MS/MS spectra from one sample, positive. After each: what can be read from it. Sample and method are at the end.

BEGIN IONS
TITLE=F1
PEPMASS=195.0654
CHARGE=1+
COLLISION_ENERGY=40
195.0647 78 C10H11O4+ precursor
177.0544 53 C10H9O3+ loss of H2O
167.0854 68
167.0711 52 C9H11O3+ loss of CO
165.0691 45
163.0392 75 C9H7O3+ loss of CH4O
153.0546 41 C8H9O3+ loss of C2H2O
138.0656 60
135.0445 100 C8H7O2+ loss of C2H4O2
121.1005 41
109.0285 66 C6H5O2+ loss of C4H6O2
107.0495 95 C7H7O+ loss of C3H4O3
93.0695 37 C7H9+
81.0341 73 C5H5O+
END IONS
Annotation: The ion is C10H11O4+. Confidence 1.00. RT 0.1 min.

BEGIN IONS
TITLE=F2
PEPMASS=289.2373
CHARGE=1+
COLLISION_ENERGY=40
263.7204 24
171.1389 100 C10H19O2+
78.9997 24
57.0706 61 C4H9+
END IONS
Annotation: The ion is C16H33O4+. Confidence 0.92. RT 0.1 min.
Ranked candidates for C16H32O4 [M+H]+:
2-(2-butoxyethoxy)ethyl octanoate, CCCCCCCC(=O)OCCOCCOCCCC: 30%
2-(2-butoxyethoxy)ethyl 2-ethyl-4-methylpentanoate, CCCCOCCOCCOC(=O)C(CC)CC(C)C: 5%
something else: 65%

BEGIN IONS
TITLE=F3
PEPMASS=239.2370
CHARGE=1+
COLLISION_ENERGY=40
222.2112 51
133.0649 81
81.0705 60 C6H9+
57.0706 100 C4H9+
END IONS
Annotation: The ion is C16H31O+. Confidence 0.92. RT 0.1 min.

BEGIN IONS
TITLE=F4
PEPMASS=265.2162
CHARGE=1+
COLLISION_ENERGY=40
265.2201 78
135.1167 77 C10H15+
121.1016 62 C9H13+
111.1171 63 C8H15+
107.0850 61 C8H11+
95.0855 82 C7H11+
83.0856 75 C6H11+
81.0703 100 C6H9+
69.0705 100 C5H9+
67.0548 65 C5H7+
57.0706 54 C4H9+
52.0487 55
END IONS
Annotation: The ion is C17H29O2+. Confidence 0.99. RT 0.2 min.

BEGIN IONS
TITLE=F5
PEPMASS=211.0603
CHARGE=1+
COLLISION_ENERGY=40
151.0391 78 C8H7O3+ loss of C2H4O2
137.0599 79 C8H9O2+ loss of C2H2O3
123.0447 88 C7H7O2+ loss of C3H4O3
119.0494 100 C8H7O+ loss of C2H4O4
105.0339 96 C7H5O+
104.0480 61
81.0705 64 C6H9+
78.8715 66
67.0548 82 C5H7+
END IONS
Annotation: C10H11O5+; most likely C10H10O5 as [M+H]+. No structure assigned. Confidence 1.00. RT 0.2 min.

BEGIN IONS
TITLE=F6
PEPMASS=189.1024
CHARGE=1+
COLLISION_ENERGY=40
189.1025 100 C11H13N2O+ precursor
161.0583 2
160.0758 2 C10H10NO+ loss of CH3N
146.0599 3 C9H8NO+ loss of C2H5N
132.0081 1
129.0553 2
128.0490 4 C9H6N+ loss of C2H7NO
119.0858 2 C9H11+ loss of C2H2N2O
105.0699 3 C8H9+ loss of C3H4N2O
83.0495 2 C5H7O+
81.0338 2 C5H5O+
80.0499 1 C5H6N+
69.0339 3 C4H5O+
68.0500 6 C4H6N+
END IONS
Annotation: Tentative composition C11H13N2O+. Confidence 0.83. RT 0.2 min.

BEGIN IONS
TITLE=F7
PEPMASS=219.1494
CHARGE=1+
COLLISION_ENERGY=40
219.1502 100 C13H19N2O+ precursor
203.1439 23
191.1180 29 C11H15N2O+ loss of C2H4
162.0919 13 C10H12NO+ loss of C3H7N
160.0757 40 C10H10NO+ loss of C3H9N
148.0759 96 C9H10NO+ loss of C4H9N
140.9914 16
121.1008 11 C9H13+ loss of C4H6N2O
105.0332 10 C7H5O+
84.0812 21 C5H10N+
72.0815 40 C4H10N+
58.0656 10 C3H8N+
54.0121 8
END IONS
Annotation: C13H19N2O+; most likely C13H18N2O as [M+H]+. No structure assigned. Confidence 0.93. RT 0.3 min.
Ranked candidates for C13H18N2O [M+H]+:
CCN1CC2CC(C1)c1cccc(=O)n1C2: 10%
something else: 90%

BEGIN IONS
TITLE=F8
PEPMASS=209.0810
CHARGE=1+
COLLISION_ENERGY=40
194.1104 31
177.0552 45 C10H9O3+ loss of CH4O
170.9470 29
150.1277 81
149.0602 41 C9H9O2+ loss of C2H4O2
138.1268 32
133.1014 100
121.0640 32
105.0703 50 C8H9+
93.0703 29 C7H9+
93.0341 24 C6H5O+
91.0548 76 C7H7+
58.0568 28
END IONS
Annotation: The ion is C11H13O4+. Confidence 0.92. RT 0.3 min.
Ranked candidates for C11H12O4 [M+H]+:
Sinapaldehyde, COc1cc(C=CC=O)cc(OC)c1O: 6%
Methyl ferulate, COC(=O)C=Cc1ccc(O)c(OC)c1: 5%
something else: 89%

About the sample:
Source: Triticum aestivum
Instrument: Thermo Q Exactive HF-X Orbitrap
Run details: strain: Zhengmai 7698; extract: 80% methanol; method: positive polarity, C18; material: grain; cultivar: ZM7698; sample source: wheat grains
Title: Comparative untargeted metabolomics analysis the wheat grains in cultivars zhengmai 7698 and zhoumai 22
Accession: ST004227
